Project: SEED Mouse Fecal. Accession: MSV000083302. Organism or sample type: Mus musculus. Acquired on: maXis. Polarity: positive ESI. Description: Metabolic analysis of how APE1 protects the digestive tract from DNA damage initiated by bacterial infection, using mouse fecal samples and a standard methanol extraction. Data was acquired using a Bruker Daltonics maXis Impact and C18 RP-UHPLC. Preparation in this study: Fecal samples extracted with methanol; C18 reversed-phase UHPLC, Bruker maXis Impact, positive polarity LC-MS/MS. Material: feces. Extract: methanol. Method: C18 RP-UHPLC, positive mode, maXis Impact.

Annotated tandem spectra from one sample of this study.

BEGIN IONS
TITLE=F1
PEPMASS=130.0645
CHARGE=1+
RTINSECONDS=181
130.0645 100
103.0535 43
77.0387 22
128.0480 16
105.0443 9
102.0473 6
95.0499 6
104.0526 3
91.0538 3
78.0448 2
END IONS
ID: Neutral losses: CHN (hydrogen cyanide) to 103.0535. Characteristic ions: 77.0387 phenyl. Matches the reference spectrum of Quinoline. Formula C9H7N, ion [M+H]+, structure c1ccc2ncccc2c1. Alternative with the same formula: Isoquinoline (c1ccc2cnccc2c1).

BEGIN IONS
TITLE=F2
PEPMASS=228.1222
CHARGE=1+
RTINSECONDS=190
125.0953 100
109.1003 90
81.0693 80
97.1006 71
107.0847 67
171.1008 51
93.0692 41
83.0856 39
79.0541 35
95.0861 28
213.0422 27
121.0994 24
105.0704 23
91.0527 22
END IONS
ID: Assigned ions: 171.1008 C9H15O3+, 125.0953 C8H13O+, 109.1003 C8H13+, 107.0847 C8H11+, 97.1006 C7H13+, 81.0693 C6H9+. Ion formula C11H18NO4+; adduct and structure open. Estimated probability 0.92.

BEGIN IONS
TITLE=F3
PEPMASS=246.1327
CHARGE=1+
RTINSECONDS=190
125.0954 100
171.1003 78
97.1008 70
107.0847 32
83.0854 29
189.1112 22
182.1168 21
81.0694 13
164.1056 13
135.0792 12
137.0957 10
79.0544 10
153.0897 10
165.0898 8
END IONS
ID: Main product ions: 189.1112 C9H17O4+, 171.1003 C9H15O3+, 125.0954 C8H13O+, 107.0847 C8H11+, 97.1008 C7H13+, 83.0854 C6H11+. Ion C11H20NO5+, likely [M+H]+ of C11H19NO5; structure open. Estimated probability 0.99.
Ranked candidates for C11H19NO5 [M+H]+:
- 9-(carboxymethylamino)-9-oxononanoic acid, O=C(O)CCCCCCCC(=O)NCC(=O)O (in silico) 0.20
- none of these 0.80

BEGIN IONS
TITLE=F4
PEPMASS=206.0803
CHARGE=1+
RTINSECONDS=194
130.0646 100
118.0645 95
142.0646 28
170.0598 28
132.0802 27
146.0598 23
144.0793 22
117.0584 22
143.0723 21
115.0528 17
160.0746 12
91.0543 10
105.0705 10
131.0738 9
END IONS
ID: Characteristic ions: 130.0646 indolylmethyl (quinolinium). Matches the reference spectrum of Indolelactic acid. Formula C11H11NO3, ion [M+H]+, structure c1(CC(O)C(=O)O)c[nH]c2ccccc12.

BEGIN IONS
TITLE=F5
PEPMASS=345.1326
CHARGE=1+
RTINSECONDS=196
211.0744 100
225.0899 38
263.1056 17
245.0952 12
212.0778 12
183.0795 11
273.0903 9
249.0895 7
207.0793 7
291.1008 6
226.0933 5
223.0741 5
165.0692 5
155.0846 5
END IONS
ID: Assigned ions: 263.1056 C18H15O2+, 245.0952 C18H13O+, 225.0899 C15H13O2+, 211.0744 C14H11O2+. Ion C19H21O6+, likely [M+H]+ of C19H20O6; structure open. Estimated probability 0.98.
Ranked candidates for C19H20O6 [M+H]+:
- carpinontriol B, O=C1CCc2ccc(O)c(c2)-c2cc(ccc2O)CC(O)C(O)C1O 0.14
- Carpinontriol A, O=C1CC(O)C(O)Cc2ccc(O)c(c2)-c2cc(ccc2O)CC1O 0.11
- O=C1CC(O)Cc2ccc(O)c(c2)-c2cc(ccc2O)CC(O)C1O 0.05
- none of these 0.70

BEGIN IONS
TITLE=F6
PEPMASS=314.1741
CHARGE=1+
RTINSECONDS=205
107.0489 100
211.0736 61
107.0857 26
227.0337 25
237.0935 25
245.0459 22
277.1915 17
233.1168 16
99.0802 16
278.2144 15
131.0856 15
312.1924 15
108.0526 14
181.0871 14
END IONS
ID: Main product ions: 233.1168 C14H17O3+, 211.0736 C14H11O2+, 131.0856 C10H11+, 107.0857 C8H11+, 107.0489 C7H7O+, 99.0802 C6H11O+. Ion formula C19H24NO3+; adduct and structure open. Estimated probability 0.98.

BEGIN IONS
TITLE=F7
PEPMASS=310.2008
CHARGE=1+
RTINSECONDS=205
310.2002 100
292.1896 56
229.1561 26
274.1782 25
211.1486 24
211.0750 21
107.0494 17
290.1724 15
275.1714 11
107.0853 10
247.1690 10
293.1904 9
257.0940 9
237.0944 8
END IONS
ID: Fragment formulas: 292.1896 C17H26NO3+, 274.1782 C17H24NO2+, 247.1690 C16H23O2+, 107.0853 C8H11+, 107.0494 C7H7O+. Ion formula C17H28NO4+; adduct and structure open. Estimated probability 0.98.

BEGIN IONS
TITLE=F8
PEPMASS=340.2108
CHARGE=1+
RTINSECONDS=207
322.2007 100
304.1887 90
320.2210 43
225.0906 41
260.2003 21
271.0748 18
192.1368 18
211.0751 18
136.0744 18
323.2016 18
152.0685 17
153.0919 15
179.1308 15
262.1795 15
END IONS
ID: Assigned ions: 322.2007 C18H28NO4+, 304.1887 C18H26NO3+, 262.1795 C16H24NO2+, 260.2003 C17H26NO+, 192.1368 C12H18NO+, 136.0744 C8H10NO+. Ion formula C18H30NO5+; adduct and structure open. Estimated probability 0.97.

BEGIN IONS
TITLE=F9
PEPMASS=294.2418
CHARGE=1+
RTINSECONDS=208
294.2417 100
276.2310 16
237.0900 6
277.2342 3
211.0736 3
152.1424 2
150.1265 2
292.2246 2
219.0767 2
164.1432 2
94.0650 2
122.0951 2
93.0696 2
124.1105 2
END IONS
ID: Fragments: 276.2310 C18H30NO+, 164.1432 C11H18N+, 152.1424 C10H18N+, 150.1265 C10H16N+. Ion formula C18H32NO2+; adduct and structure open. Estimated probability 0.98.

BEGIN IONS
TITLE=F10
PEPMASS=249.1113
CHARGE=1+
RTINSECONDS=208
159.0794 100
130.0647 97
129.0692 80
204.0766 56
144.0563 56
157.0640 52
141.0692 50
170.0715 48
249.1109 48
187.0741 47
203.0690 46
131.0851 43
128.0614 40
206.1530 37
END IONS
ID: Fragments: 159.0794 C11H11O+, 157.0640 C11H9O+, 129.0692 C10H9+. Ion formula C14H17O4+; adduct and structure open. Estimated probability 1.00.

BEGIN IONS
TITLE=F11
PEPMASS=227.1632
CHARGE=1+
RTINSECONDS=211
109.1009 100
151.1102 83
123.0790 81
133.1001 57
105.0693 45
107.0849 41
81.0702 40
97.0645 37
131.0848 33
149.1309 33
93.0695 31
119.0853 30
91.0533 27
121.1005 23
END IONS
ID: Assigned ions: 151.1102 C10H15O+, 123.0790 C8H11O+, 109.1009 C8H13+. Ion C13H23O3+, likely [M+H]+ of C13H22O3; structure open. Estimated probability 0.93.

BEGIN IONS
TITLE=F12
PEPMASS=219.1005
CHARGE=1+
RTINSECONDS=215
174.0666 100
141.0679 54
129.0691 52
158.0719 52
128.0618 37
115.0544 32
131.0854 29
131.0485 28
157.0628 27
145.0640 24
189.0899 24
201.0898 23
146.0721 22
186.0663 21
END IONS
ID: Peaks explained: 131.0854 C10H11+, 131.0485 C9H7O+, 129.0691 C10H9+, 115.0544 C9H7+. Ion formula C13H15O3+; adduct and structure open. Estimated probability 1.00.

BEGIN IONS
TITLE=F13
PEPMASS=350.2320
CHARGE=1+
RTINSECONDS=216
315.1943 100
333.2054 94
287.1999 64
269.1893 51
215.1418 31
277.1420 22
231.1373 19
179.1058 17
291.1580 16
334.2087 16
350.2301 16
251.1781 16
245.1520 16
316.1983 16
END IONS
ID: Fragments: 333.2054 C20H29O4+, 315.1943 C20H27O3+, 287.1999 C19H27O2+, 269.1893 C19H25O+. Ion C20H32NO4+, likely [M+NH4]+ of C20H28O4; structure open. Estimated probability 0.98.
Ranked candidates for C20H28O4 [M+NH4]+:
- C=CC1(C)CCC2=C(C(=O)CC3C(C)(C(=O)O)CCCC23C)C1O 0.18
- sphaeropsidin C, C=CC1(C)C=C2C(=O)CC3C(C)(C)CCCC3(C(=O)O)C2(O)CC1 0.16
- none of these 0.66

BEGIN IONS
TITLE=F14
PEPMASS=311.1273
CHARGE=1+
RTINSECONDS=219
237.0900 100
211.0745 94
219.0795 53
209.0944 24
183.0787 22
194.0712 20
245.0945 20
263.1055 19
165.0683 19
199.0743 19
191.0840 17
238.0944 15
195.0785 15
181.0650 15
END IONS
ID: Fragment formulas: 237.0900 C16H13O2+, 211.0745 C14H11O2+. Ion C19H19O4+, likely [M+H]+ of C19H18O4; structure open. Estimated probability 0.90.
Ranked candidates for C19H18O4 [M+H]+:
- O=C1CCc2ccc(O)c(c2)-c2cc(ccc2O)CCC2OC12 0.13
- O=C1Cc2ccc(O)c(c2)-c2cc(ccc2O)CCCC2OC12 0.11
- O=C1C=CCCc2ccc(O)c(c2)-c2cc(ccc2O)CC1O 0.05
- c1cc2c(cc1OCC1CO1)Cc1cc(OCC3CO3)ccc1-2 0.04
- none of these 0.67

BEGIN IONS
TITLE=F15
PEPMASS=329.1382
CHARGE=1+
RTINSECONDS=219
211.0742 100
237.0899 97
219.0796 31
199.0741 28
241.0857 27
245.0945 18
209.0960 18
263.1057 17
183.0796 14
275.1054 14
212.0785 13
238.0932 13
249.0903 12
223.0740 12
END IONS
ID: Fragment formulas: 237.0899 C16H13O2+, 211.0742 C14H11O2+. Ion C19H21O5+, likely [M+H]+ of C19H20O5; structure open. Estimated probability 0.94.
Ranked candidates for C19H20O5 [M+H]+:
- O=C1CCc2ccc(O)c(c2)-c2cc(ccc2O)CC(O)C(O)C1 0.12
- Casuarinondiol, O=C1CCC(O)Cc2ccc(O)c(c2)-c2cc(ccc2O)CC1O 0.08
- O=C1CCc2ccc(O)c(c2)-c2cc(ccc2O)CC(O)CC1O 0.06
- none of these 0.74

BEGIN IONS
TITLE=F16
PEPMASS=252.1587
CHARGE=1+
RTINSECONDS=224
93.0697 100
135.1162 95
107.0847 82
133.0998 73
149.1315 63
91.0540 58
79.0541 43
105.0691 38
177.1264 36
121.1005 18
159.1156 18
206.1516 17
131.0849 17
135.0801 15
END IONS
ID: Fragment formulas: 135.1162 C10H15+, 107.0847 C8H11+, 93.0697 C7H9+. Ion formula C14H22NO3+; adduct and structure open. Estimated probability 0.99.

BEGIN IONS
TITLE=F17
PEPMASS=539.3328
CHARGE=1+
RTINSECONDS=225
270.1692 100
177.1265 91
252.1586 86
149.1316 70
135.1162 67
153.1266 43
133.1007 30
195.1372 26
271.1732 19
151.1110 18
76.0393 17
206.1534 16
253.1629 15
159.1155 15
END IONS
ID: Main product ions: 270.1692 C14H24NO4+, 252.1586 C14H22NO3+, 177.1265 C12H17O+, 149.1316 C11H17+. Ion formula C28H47N2O8+; adduct and structure open. Class: Carboxylic acids and derivatives. Estimated probability 0.97.

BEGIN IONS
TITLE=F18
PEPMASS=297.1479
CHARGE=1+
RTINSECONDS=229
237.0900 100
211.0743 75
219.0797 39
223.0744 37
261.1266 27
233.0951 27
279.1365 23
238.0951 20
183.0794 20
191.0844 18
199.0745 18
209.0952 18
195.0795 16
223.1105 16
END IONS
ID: Main product ions: 261.1266 C19H17O+, 237.0900 C16H13O2+, 233.0951 C17H13O+, 223.0744 C15H11O2+, 219.0797 C16H11O+, 211.0743 C14H11O2+. Ion formula C19H21O3+; adduct and structure open. Estimated probability 1.00.

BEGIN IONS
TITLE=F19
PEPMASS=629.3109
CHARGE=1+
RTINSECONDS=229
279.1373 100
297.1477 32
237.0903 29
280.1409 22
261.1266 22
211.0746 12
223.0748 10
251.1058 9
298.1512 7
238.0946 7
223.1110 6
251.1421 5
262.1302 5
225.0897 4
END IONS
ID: Fragment formulas: 297.1477 C19H21O3+, 279.1373 C19H19O2+, 237.0903 C16H13O2+. Ion formula C38H45O8+; adduct and structure open. Estimated probability 0.99.

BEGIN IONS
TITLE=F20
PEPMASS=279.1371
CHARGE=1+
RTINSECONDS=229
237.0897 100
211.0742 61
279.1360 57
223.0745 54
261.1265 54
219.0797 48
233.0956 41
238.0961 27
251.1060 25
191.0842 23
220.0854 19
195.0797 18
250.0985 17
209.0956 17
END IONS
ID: Fragments: 261.1265 C19H17O+, 237.0897 C16H13O2+, 233.0956 C17H13O+, 223.0745 C15H11O2+, 219.0797 C16H11O+, 211.0742 C14H11O2+. Ion formula C19H19O2+; adduct and structure open. Estimated probability 1.00. May be an in-source fragment of F18.

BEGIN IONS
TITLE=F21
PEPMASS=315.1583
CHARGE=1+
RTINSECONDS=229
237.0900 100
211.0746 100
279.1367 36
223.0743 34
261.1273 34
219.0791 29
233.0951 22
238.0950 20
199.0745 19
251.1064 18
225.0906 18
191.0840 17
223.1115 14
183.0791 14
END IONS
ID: Assigned ions: 279.1367 C19H19O2+, 237.0900 C16H13O2+, 219.0791 C16H11O+, 211.0746 C14H11O2+. Ion formula C19H23O4+; adduct and structure open. Estimated probability 1.00.

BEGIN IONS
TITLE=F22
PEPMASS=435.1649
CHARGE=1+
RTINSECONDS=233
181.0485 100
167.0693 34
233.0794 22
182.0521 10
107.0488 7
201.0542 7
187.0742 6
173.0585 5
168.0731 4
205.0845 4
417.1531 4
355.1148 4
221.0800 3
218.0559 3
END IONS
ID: Ion C22H27O9+, likely [M+H]+ of C22H26O9; structure open. Estimated probability 0.96.
Ranked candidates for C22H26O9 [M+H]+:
- Ciwujiatone, COc1cc(C(=O)C2COC(c3cc(OC)c(O)c(OC)c3)C2CO)cc(OC)c1O 0.45
- COc1cc(C2OCC3C2COC3(O)c2cc(OC)c(O)c(OC)c2)cc(OC)c1O (in silico) 0.03
- none of these 0.52

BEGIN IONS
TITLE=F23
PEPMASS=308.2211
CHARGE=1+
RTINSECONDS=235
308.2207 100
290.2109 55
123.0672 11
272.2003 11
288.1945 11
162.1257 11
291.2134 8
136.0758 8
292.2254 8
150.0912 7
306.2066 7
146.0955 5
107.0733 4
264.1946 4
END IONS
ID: Peaks explained: 290.2109 C18H28NO2+, 272.2003 C18H26NO+, 264.1946 C16H26NO2+, 150.0912 C9H12NO+, 146.0955 C10H12N+, 136.0758 C8H10NO+. Ion C18H30NO3+, likely [M+H]+ of C18H29NO3; structure open. Estimated probability 0.82.

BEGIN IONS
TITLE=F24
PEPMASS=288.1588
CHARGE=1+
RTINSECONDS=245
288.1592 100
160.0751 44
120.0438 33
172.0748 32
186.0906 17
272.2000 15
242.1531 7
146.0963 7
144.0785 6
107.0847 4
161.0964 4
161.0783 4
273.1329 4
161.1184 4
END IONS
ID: Peaks explained: 242.1531 C16H20NO+, 186.0906 C12H12NO+, 172.0748 C11H10NO+, 160.0751 C10H10NO+, 146.0963 C10H12N+, 120.0438 C7H6NO+. Ion C17H22NO3+, likely [M+H]+ of C17H21NO3; structure open. Estimated probability 0.83.

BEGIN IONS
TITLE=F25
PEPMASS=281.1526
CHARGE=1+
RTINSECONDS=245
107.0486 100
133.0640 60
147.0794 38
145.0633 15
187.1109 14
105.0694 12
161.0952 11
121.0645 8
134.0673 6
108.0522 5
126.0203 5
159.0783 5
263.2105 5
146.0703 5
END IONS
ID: Ion formula C19H21O2+; adduct and structure open. Estimated probability 0.98.

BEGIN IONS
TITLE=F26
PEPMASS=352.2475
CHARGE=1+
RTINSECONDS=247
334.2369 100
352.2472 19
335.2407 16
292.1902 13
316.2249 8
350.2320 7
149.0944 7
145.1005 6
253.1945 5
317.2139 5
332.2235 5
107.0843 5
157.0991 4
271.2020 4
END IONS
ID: Peaks explained: 334.2369 C20H32NO3+, 316.2249 C20H30NO2+, 292.1902 C17H26NO3+, 149.0944 C10H13O+. Ion formula C20H34NO4+; adduct and structure open. Estimated probability 1.00.

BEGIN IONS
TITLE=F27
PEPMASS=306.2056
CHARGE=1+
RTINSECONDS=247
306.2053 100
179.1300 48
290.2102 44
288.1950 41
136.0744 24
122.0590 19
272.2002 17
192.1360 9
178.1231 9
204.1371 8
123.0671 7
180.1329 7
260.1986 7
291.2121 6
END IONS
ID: Ion formula C18H28NO3+; adduct and structure open. Estimated probability 0.99.

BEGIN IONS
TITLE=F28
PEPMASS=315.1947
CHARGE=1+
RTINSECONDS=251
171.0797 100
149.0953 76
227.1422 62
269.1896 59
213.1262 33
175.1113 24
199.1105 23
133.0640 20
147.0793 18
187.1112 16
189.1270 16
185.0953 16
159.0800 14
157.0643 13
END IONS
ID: Fragment formulas: 269.1896 C19H25O+, 227.1422 C16H19O+, 213.1262 C15H17O+, 175.1113 C12H15O+, 171.0797 C12H11O+, 149.0953 C10H13O+. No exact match. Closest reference: 9-hydroxy-1,4a-dimethyl-7-propan-2-yl-2,3,4,9,10,10a-hexahydrophenanthrene-1-carboxylic acid, CC(C)c1ccc2c(c1)C(O)CC1C(C)(C(=O)O)CCCC21C ([M+H-H2O]+ 299.2006), shifted by +15.9949 (+O). Ion formula C20H27O3+. Most simply an extra oxygen (hydroxylated or oxidized form), position undetermined.

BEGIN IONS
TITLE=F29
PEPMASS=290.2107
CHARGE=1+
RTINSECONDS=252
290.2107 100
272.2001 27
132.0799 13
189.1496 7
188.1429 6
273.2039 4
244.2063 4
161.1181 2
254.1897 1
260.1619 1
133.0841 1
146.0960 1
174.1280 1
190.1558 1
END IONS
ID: Main product ions: 272.2001 C18H26NO+, 254.1897 C18H24N+, 188.1429 C13H18N+, 132.0799 C9H10N+. Ion formula C18H28NO2+; adduct and structure open. Estimated probability 0.99.

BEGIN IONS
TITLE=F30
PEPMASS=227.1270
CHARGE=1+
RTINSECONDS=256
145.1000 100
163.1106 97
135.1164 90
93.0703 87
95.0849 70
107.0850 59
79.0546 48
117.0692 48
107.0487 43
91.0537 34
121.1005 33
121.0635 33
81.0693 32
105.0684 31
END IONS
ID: Peaks explained: 163.1106 C11H15O+, 145.1000 C11H13+, 135.1164 C10H15+. Ion C12H19O4+, likely [M+H]+ of C12H18O4; structure open. Estimated probability 0.89.

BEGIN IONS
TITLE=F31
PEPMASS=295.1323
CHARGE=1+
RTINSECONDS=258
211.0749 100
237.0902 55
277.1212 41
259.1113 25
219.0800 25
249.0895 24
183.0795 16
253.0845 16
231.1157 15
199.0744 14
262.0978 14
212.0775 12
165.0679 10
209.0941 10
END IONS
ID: Fragment formulas: 277.1212 C19H17O2+, 259.1113 C19H15O+, 237.0902 C16H13O2+, 211.0749 C14H11O2+. Ion formula C19H19O3+; adduct and structure open. Estimated probability 1.00.

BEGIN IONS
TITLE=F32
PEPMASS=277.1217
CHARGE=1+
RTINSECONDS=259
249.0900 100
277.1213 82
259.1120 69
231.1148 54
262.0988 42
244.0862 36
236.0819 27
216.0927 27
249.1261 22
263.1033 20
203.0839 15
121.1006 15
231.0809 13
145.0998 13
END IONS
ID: Peaks explained: 249.1261 C18H17O+, 249.0900 C17H13O2+, 231.1148 C18H15+. Ion formula C19H17O2+; adduct and structure open. Estimated probability 1.00.

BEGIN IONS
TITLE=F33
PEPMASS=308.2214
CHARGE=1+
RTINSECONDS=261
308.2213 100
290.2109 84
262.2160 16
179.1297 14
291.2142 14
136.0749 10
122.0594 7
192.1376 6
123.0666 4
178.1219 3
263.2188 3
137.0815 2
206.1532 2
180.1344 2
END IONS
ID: Peaks explained: 290.2109 C18H28NO2+, 262.2160 C17H28NO+, 192.1376 C12H18NO+, 136.0749 C8H10NO+, 122.0594 C7H8NO+. Ion C18H30NO3+, likely [M+H]+ of C18H29NO3; structure open. Class: Pyridines and derivatives. Estimated probability 1.00.
